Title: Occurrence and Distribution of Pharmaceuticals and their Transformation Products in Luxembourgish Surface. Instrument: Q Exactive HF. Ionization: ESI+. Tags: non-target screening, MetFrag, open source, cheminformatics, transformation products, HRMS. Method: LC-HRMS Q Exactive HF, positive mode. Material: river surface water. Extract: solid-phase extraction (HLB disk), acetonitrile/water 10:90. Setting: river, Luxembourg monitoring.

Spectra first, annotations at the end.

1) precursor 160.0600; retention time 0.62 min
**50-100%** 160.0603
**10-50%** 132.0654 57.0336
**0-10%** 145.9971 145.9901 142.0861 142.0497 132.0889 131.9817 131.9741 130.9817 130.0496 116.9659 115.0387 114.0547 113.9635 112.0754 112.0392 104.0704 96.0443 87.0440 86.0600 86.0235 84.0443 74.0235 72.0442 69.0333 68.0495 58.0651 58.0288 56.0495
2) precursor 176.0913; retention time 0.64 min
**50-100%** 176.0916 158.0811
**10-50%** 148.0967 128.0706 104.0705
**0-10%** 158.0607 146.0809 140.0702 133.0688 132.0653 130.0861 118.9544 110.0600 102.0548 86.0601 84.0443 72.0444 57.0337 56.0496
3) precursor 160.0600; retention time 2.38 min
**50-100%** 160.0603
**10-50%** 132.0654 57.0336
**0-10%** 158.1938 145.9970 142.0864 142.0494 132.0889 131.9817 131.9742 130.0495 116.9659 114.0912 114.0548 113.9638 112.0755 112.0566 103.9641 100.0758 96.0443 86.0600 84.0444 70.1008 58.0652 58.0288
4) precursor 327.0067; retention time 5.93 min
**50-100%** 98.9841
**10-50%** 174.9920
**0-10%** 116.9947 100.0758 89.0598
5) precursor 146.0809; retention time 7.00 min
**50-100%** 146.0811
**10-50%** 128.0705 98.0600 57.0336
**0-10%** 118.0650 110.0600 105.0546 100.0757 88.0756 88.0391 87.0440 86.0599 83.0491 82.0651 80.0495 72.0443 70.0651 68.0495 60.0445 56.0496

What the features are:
1 (160.0600): Fragments: 132.0654 C5H10NO3+, 57.0336 C3H5O+. Ion formula C6H10NO4+; adduct and structure open.
2 (176.0913): Ion formula C7H14NO4+; adduct and structure open.
3 (160.0600): Ion formula C6H10NO4+; adduct and structure open.
4 (327.0067): Not annotated.
5 (146.0809): Level 3: related to the [M+H-2H2O]+ ion of Glucosaminate, NC(C(=O)O)C(O)C(O)C(O)CO, with +H2 -O (-13.9793 Da). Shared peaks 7, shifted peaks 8. Ion formula C6H12NO3+. The scaffold is a hypothesis.
